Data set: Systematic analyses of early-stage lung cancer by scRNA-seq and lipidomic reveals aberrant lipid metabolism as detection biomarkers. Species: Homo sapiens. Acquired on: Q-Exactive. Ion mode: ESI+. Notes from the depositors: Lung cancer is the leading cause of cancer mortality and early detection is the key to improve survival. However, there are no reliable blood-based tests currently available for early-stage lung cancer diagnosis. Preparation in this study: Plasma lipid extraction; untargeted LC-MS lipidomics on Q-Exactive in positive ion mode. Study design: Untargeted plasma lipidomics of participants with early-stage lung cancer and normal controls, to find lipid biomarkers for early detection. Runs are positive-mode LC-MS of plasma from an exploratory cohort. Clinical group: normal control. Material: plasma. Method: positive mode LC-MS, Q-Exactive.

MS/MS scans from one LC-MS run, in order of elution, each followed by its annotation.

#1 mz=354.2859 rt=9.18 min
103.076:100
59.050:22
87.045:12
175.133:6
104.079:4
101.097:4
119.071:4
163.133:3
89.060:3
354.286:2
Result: Likely formula C17H36O6 ([M+NH4]+, ion C17H40NO6+). Class: Organooxygen compounds. (p = 0.95).
Possible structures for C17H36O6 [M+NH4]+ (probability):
CCCCOCCOCCOCOCCOCCOCCCC 0.42
not listed 0.58
Peak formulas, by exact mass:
59.050 = C3H7O+
87.045 = C4H7O2+
103.076 = C5H11O2+
175.133 = C9H19O3+
354.286 = C17H40NO6+ (precursor)

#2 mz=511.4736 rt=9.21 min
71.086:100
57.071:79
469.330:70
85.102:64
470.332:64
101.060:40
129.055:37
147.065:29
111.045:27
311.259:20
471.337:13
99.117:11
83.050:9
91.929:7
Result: Composition C32H63O4+; not identified further. Class: Fatty Acyls. (p = 0.99).
Peak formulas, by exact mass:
57.071 = C4H9+
71.086 = C5H11+
83.050 = C5H7O+
85.102 = C6H13+
99.117 = C7H15+
101.060 = C5H9O2+
111.045 = C6H7O2+
129.055 = C6H9O3+
147.065 = C6H11O4+
311.259 = C19H35O3+

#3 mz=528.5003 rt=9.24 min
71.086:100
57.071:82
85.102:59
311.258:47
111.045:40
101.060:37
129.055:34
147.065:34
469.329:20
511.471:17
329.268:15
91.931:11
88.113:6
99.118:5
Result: Likely formula C32H62O4 ([M+NH4]+, ion C32H66NO4+). Class: Fatty Acyls. (p = 0.99).
Possible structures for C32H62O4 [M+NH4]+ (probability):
bis(11-methyldodecyl) hexanedioate, CC(C)CCCCCCCCCCOC(=O)CCCCC(=O)OCCCCCCCCCCC(C)C 0.23
ditridecyl hexanedioate, CCCCCCCCCCCCCOC(=O)CCCCC(=O)OCCCCCCCCCCCCC 0.06
bis(3-butylnonyl) hexanedioate, CCCCCCC(CCCC)CCOC(=O)CCCCC(=O)OCCC(CCCC)CCCCCC 0.05
not listed 0.66
Peak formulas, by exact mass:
57.071 = C4H9+
71.086 = C5H11+
85.102 = C6H13+
99.118 = C7H15+
101.060 = C5H9O2+
111.045 = C6H7O2+
129.055 = C6H9O3+
147.065 = C6H11O4+

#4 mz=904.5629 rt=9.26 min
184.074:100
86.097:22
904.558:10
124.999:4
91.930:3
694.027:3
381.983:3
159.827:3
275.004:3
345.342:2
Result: No annotation.

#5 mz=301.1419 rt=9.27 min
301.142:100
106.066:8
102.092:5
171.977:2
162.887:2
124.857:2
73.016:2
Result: Not annotated.

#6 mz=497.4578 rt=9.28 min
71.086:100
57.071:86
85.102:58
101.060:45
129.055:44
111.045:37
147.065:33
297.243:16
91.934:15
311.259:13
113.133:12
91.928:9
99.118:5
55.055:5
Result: Composition C31H61O4+; not identified further. Class: Fatty Acyls. (p = 0.99).
Peak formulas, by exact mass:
55.055 = C4H7+
57.071 = C4H9+
71.086 = C5H11+
85.102 = C6H13+
99.118 = C7H15+
101.060 = C5H9O2+
111.045 = C6H7O2+
113.133 = C8H17+
129.055 = C6H9O3+
147.065 = C6H11O4+
297.243 = C18H33O3+
311.259 = C19H35O3+

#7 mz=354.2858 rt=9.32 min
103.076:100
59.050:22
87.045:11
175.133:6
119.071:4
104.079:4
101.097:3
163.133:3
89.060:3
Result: Likely formula C17H36O6 ([M+NH4]+, ion C17H40NO6+). Class: Organooxygen compounds. (p = 0.95).
Possible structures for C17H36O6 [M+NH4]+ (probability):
CCCCOCCOCCOCOCCOCCOCCCC 0.42
not listed 0.58
Peak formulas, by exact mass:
59.050 = C3H7O+
87.045 = C4H7O2+
103.076 = C5H11O2+
175.133 = C9H19O3+

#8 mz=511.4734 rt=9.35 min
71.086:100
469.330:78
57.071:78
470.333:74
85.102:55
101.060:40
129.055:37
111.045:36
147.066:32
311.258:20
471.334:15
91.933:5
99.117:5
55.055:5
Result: Composition C32H63O4+; not identified further. Class: Fatty Acyls. (p = 0.99).
Peak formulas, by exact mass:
55.055 = C4H7+
57.071 = C4H9+
71.086 = C5H11+
85.102 = C6H13+
99.117 = C7H15+
101.060 = C5H9O2+
111.045 = C6H7O2+
129.055 = C6H9O3+
147.066 = C6H11O4+
311.258 = C19H35O3+

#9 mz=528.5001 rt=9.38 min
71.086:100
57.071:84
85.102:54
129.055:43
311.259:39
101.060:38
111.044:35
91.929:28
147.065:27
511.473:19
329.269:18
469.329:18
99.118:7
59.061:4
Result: Likely formula C32H62O4 ([M+NH4]+, ion C32H66NO4+). Class: Fatty Acyls. (p = 0.99).
Possible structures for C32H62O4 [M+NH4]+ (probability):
bis(11-methyldodecyl) hexanedioate, CC(C)CCCCCCCCCCOC(=O)CCCCC(=O)OCCCCCCCCCCC(C)C 0.23
ditridecyl hexanedioate, CCCCCCCCCCCCCOC(=O)CCCCC(=O)OCCCCCCCCCCCCC 0.06
bis(3-butylnonyl) hexanedioate, CCCCCCC(CCCC)CCOC(=O)CCCCC(=O)OCCC(CCCC)CCCCCC 0.05
not listed 0.66
Peak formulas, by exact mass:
57.071 = C4H9+
71.086 = C5H11+
85.102 = C6H13+
99.118 = C7H15+
101.060 = C5H9O2+
111.044 = C6H7O2+
129.055 = C6H9O3+
147.065 = C6H11O4+
329.269 = C19H37O4+
511.473 = C32H63O4+ loss of NH3

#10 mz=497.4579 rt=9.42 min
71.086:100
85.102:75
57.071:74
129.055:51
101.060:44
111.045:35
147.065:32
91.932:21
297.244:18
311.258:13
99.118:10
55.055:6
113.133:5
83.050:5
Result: Composition C31H61O4+; not identified further. Class: Fatty Acyls. (p = 0.99).
Peak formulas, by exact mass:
55.055 = C4H7+
57.071 = C4H9+
71.086 = C5H11+
83.050 = C5H7O+
85.102 = C6H13+
99.118 = C7H15+
101.060 = C5H9O2+
111.045 = C6H7O2+
113.133 = C8H17+
129.055 = C6H9O3+
147.065 = C6H11O4+
297.244 = C18H33O3+
311.258 = C19H35O3+

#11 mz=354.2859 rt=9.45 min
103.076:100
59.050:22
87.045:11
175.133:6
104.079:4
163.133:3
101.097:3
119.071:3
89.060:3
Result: Likely formula C17H36O6 ([M+NH4]+, ion C17H40NO6+). Class: Organooxygen compounds. (p = 0.95).
Possible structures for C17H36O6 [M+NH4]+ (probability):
CCCCOCCOCCOCOCCOCCOCCCC 0.42
not listed 0.58
Peak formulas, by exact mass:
59.050 = C3H7O+
87.045 = C4H7O2+
103.076 = C5H11O2+
175.133 = C9H19O3+

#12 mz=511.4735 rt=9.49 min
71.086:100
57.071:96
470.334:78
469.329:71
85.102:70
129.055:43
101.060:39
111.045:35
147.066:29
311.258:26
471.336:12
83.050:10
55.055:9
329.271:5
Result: Composition C32H63O4+; not identified further. Class: Fatty Acyls. (p = 0.99).
Peak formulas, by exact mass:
55.055 = C4H7+
57.071 = C4H9+
71.086 = C5H11+
83.050 = C5H7O+
85.102 = C6H13+
101.060 = C5H9O2+
111.045 = C6H7O2+
129.055 = C6H9O3+
147.066 = C6H11O4+
311.258 = C19H35O3+
329.271 = C19H37O4+

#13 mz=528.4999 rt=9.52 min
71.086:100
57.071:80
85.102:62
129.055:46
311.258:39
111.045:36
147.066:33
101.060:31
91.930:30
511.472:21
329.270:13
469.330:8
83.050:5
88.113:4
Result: Likely formula C32H62O4 ([M+NH4]+, ion C32H66NO4+). Class: Fatty Acyls. (p = 0.99).
Possible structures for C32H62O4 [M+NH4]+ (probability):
bis(11-methyldodecyl) hexanedioate, CC(C)CCCCCCCCCCOC(=O)CCCCC(=O)OCCCCCCCCCCC(C)C 0.23
ditridecyl hexanedioate, CCCCCCCCCCCCCOC(=O)CCCCC(=O)OCCCCCCCCCCCCC 0.06
bis(3-butylnonyl) hexanedioate, CCCCCCC(CCCC)CCOC(=O)CCCCC(=O)OCCC(CCCC)CCCCCC 0.05
not listed 0.66
Peak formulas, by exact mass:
57.071 = C4H9+
71.086 = C5H11+
83.050 = C5H7O+
85.102 = C6H13+
101.060 = C5H9O2+
111.045 = C6H7O2+
129.055 = C6H9O3+
147.066 = C6H11O4+
329.270 = C19H37O4+
511.472 = C32H63O4+ loss of NH3

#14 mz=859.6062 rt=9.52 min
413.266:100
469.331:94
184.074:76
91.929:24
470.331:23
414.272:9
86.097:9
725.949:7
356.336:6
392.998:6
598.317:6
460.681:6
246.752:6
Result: Unassigned.

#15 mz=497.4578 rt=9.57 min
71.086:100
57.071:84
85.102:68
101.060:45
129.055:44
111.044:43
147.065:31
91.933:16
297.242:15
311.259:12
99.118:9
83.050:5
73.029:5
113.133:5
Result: Composition C31H61O4+; not identified further. Class: Fatty Acyls. (p = 0.99).
Peak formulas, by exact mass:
57.071 = C4H9+
71.086 = C5H11+
73.029 = C3H5O2+
83.050 = C5H7O+
85.102 = C6H13+
99.118 = C7H15+
101.060 = C5H9O2+
111.044 = C6H7O2+
113.133 = C8H17+
129.055 = C6H9O3+
147.065 = C6H11O4+
297.242 = C18H33O3+
311.259 = C19H35O3+

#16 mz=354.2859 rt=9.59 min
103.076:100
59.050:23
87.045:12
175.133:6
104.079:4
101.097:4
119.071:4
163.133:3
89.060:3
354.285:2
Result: Likely formula C17H36O6 ([M+NH4]+, ion C17H40NO6+). Class: Organooxygen compounds. (p = 0.95).
Possible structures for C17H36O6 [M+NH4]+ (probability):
CCCCOCCOCCOCOCCOCCOCCCC 0.42
not listed 0.58
Peak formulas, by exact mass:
59.050 = C3H7O+
87.045 = C4H7O2+
103.076 = C5H11O2+
175.133 = C9H19O3+
354.285 = C17H40NO6+ (precursor)

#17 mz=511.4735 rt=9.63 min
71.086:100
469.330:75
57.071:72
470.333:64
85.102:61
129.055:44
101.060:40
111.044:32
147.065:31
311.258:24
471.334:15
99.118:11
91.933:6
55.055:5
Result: Composition C32H63O4+; not identified further. Class: Fatty Acyls. (p = 0.99).
Peak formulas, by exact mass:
55.055 = C4H7+
57.071 = C4H9+
71.086 = C5H11+
85.102 = C6H13+
99.118 = C7H15+
101.060 = C5H9O2+
111.044 = C6H7O2+
129.055 = C6H9O3+
147.065 = C6H11O4+
311.258 = C19H35O3+

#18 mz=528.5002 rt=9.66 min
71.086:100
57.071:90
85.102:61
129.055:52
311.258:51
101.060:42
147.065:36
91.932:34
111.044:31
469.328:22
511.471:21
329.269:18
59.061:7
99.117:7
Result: Likely formula C32H62O4 ([M+NH4]+, ion C32H66NO4+). Class: Fatty Acyls. (p = 0.99).
Possible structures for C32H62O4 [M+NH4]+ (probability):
bis(11-methyldodecyl) hexanedioate, CC(C)CCCCCCCCCCOC(=O)CCCCC(=O)OCCCCCCCCCCC(C)C 0.23
ditridecyl hexanedioate, CCCCCCCCCCCCCOC(=O)CCCCC(=O)OCCCCCCCCCCCCC 0.06
bis(3-butylnonyl) hexanedioate, CCCCCCC(CCCC)CCOC(=O)CCCCC(=O)OCCC(CCCC)CCCCCC 0.05
not listed 0.66
Peak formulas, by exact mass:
57.071 = C4H9+
71.086 = C5H11+
85.102 = C6H13+
99.117 = C7H15+
101.060 = C5H9O2+
111.044 = C6H7O2+
129.055 = C6H9O3+
147.065 = C6H11O4+
329.269 = C19H37O4+

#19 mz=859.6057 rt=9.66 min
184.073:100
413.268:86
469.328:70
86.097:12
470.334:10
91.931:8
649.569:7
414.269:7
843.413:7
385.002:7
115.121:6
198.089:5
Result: No confident match or formula.

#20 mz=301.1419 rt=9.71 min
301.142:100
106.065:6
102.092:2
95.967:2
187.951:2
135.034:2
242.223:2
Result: Not annotated.

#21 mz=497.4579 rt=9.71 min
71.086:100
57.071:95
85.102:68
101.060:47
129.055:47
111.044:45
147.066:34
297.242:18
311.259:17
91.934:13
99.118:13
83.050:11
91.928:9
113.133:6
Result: Composition C31H61O4+; not identified further. Class: Fatty Acyls. (p = 0.98).
Peak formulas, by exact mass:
57.071 = C4H9+
71.086 = C5H11+
83.050 = C5H7O+
85.102 = C6H13+
99.118 = C7H15+
101.060 = C5H9O2+
111.044 = C6H7O2+
113.133 = C8H17+
129.055 = C6H9O3+
147.066 = C6H11O4+
297.242 = C18H33O3+
311.259 = C19H35O3+

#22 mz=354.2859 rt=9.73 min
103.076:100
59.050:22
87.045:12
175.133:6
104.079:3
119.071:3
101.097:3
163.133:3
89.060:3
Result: Likely formula C17H36O6 ([M+NH4]+, ion C17H40NO6+). Class: Organooxygen compounds. (p = 0.95).
Possible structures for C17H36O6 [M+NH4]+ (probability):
CCCCOCCOCCOCOCCOCCOCCCC 0.42
not listed 0.58
Peak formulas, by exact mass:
59.050 = C3H7O+
87.045 = C4H7O2+
103.076 = C5H11O2+
175.133 = C9H19O3+

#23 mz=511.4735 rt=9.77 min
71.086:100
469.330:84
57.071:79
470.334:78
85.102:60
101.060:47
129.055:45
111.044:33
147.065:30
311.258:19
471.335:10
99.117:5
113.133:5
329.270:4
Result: Composition C32H63O4+; not identified further. Class: Fatty Acyls. (p = 0.99).
Peak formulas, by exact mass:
57.071 = C4H9+
71.086 = C5H11+
85.102 = C6H13+
99.117 = C7H15+
101.060 = C5H9O2+
111.044 = C6H7O2+
113.133 = C8H17+
129.055 = C6H9O3+
147.065 = C6H11O4+
311.258 = C19H35O3+

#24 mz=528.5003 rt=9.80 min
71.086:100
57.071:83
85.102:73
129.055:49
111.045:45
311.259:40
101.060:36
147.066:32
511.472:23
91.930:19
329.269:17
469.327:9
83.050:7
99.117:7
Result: Composition C32H66NO4+; not identified further. Class: Fatty Acyls. (p = 1.00).
Peak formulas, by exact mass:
57.071 = C4H9+
71.086 = C5H11+
83.050 = C5H7O+
85.102 = C6H13+
99.117 = C7H15+
101.060 = C5H9O2+
111.045 = C6H7O2+
129.055 = C6H9O3+
147.066 = C6H11O4+
329.269 = C19H37O4+
511.472 = C32H63O4+ loss of NH3

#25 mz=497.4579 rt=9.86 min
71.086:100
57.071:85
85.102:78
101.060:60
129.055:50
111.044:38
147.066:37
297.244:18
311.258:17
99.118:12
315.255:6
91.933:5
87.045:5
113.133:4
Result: Composition C31H61O4+; not identified further. Class: Fatty Acyls. (p = 0.99).
Peak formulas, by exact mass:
57.071 = C4H9+
71.086 = C5H11+
85.102 = C6H13+
87.045 = C4H7O2+
99.118 = C7H15+
101.060 = C5H9O2+
111.044 = C6H7O2+
113.133 = C8H17+
129.055 = C6H9O3+
147.066 = C6H11O4+
297.244 = C18H33O3+
311.258 = C19H35O3+
315.255 = C18H35O4+

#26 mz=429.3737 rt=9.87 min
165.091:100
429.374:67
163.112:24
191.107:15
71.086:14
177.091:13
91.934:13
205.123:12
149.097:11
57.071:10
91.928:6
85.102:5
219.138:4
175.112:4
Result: Composition C29H49O2+; not identified further. Class: Prenol lipids. (p = 0.99).
Possible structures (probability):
Cc1c(C)c2c(c(C)c1O)C=CC(C)(CCCC(C)CCCC(C)CCCC(C)C)O2 as [M+H]+ 0.12
Tocopherylquinone, CC1=C(C)C(=O)C(CCC(C)(O)CCCC(C)CCCC(C)CCCC(C)C)=C(C)C1=O as [M+H-H2O]+ 0.09
Cc1c(C)c2c(c(C)c1O)CCC(C)(CCCC(C)CCCC(C)CCCC(C)(C)O)O2 as [M+H-H2O]+ 0.04
13-hydroxy-alpha-tocopherol, Cc1c(C)c2c(c(C)c1O)CCC(C)(CCCC(C)CCCC(C)CCCC(C)CO)O2 as [M+H-H2O]+ 0.03
not listed 0.72
Peak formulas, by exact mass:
57.071 = C4H9+
71.086 = C5H11+
85.102 = C6H13+
149.097 = C10H13O+
163.112 = C11H15O+
165.091 = C10H13O2+
177.091 = C11H13O2+
191.107 = C12H15O2+
205.123 = C13H17O2+
429.374 = C29H49O2+ (precursor)

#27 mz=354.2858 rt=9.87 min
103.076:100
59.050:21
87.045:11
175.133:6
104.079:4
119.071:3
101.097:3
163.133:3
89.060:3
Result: Likely formula C17H36O6 ([M+NH4]+, ion C17H40NO6+). Class: Organooxygen compounds. (p = 0.95).
Possible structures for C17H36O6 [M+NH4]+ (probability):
CCCCOCCOCCOCOCCOCCOCCCC 0.42
not listed 0.58
Peak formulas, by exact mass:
59.050 = C3H7O+
87.045 = C4H7O2+
103.076 = C5H11O2+
175.133 = C9H19O3+

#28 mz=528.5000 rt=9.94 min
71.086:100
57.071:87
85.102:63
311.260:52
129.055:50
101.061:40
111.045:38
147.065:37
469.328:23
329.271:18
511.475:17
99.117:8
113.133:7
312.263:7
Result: Likely formula C32H62O4 ([M+NH4]+, ion C32H66NO4+). Class: Fatty Acyls. (p = 0.99).
Possible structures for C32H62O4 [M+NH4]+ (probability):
bis(11-methyldodecyl) hexanedioate, CC(C)CCCCCCCCCCOC(=O)CCCCC(=O)OCCCCCCCCCCC(C)C 0.23
ditridecyl hexanedioate, CCCCCCCCCCCCCOC(=O)CCCCC(=O)OCCCCCCCCCCCCC 0.06
bis(3-butylnonyl) hexanedioate, CCCCCCC(CCCC)CCOC(=O)CCCCC(=O)OCCC(CCCC)CCCCCC 0.05
not listed 0.66
Peak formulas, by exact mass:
57.071 = C4H9+
71.086 = C5H11+
85.102 = C6H13+
99.117 = C7H15+
101.061 = C5H9O2+
111.045 = C6H7O2+
113.133 = C8H17+
129.055 = C6H9O3+
147.065 = C6H11O4+
329.271 = C19H37O4+
511.475 = C32H63O4+ loss of NH3

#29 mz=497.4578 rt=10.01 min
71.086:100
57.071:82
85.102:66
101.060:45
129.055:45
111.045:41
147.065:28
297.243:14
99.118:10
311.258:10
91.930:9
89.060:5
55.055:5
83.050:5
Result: Composition C31H61O4+; not identified further. Class: Fatty Acyls. (p = 0.99).
Peak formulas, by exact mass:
55.055 = C4H7+
57.071 = C4H9+
71.086 = C5H11+
83.050 = C5H7O+
85.102 = C6H13+
99.118 = C7H15+
101.060 = C5H9O2+
111.045 = C6H7O2+
129.055 = C6H9O3+
147.065 = C6H11O4+
297.243 = C18H33O3+
311.258 = C19H35O3+

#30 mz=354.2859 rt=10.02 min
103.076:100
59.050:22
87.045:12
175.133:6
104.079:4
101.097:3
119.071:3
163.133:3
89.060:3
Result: Likely formula C17H36O6 ([M+NH4]+, ion C17H40NO6+). Class: Organooxygen compounds. (p = 0.95).
Possible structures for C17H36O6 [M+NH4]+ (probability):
CCCCOCCOCCOCOCCOCCOCCCC 0.42
not listed 0.58
Peak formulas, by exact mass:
59.050 = C3H7O+
87.045 = C4H7O2+
103.076 = C5H11O2+
175.133 = C9H19O3+

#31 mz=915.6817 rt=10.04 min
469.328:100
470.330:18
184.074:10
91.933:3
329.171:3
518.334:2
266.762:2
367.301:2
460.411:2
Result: Unassigned.

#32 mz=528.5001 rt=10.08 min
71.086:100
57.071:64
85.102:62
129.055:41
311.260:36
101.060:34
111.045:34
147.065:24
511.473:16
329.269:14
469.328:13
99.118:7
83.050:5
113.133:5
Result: Likely formula C32H62O4 ([M+NH4]+, ion C32H66NO4+). Class: Fatty Acyls. (p = 0.99).
Possible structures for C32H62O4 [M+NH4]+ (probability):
bis(11-methyldodecyl) hexanedioate, CC(C)CCCCCCCCCCOC(=O)CCCCC(=O)OCCCCCCCCCCC(C)C 0.23
ditridecyl hexanedioate, CCCCCCCCCCCCCOC(=O)CCCCC(=O)OCCCCCCCCCCCCC 0.06
bis(3-butylnonyl) hexanedioate, CCCCCCC(CCCC)CCOC(=O)CCCCC(=O)OCCC(CCCC)CCCCCC 0.05
not listed 0.66
Peak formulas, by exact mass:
57.071 = C4H9+
71.086 = C5H11+
83.050 = C5H7O+
85.102 = C6H13+
99.118 = C7H15+
101.060 = C5H9O2+
111.045 = C6H7O2+
113.133 = C8H17+
129.055 = C6H9O3+
147.065 = C6H11O4+
329.269 = C19H37O4+
511.473 = C32H63O4+ loss of NH3

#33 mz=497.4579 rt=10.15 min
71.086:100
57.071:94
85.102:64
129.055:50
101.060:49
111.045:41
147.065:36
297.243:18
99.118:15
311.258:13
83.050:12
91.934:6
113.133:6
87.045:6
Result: Composition C31H61O4+; not identified further. Class: Fatty Acyls. (p = 0.99).
Peak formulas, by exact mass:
57.071 = C4H9+
71.086 = C5H11+
83.050 = C5H7O+
85.102 = C6H13+
87.045 = C4H7O2+
99.118 = C7H15+
101.060 = C5H9O2+
111.045 = C6H7O2+
113.133 = C8H17+
129.055 = C6H9O3+
147.065 = C6H11O4+
297.243 = C18H33O3+
311.258 = C19H35O3+
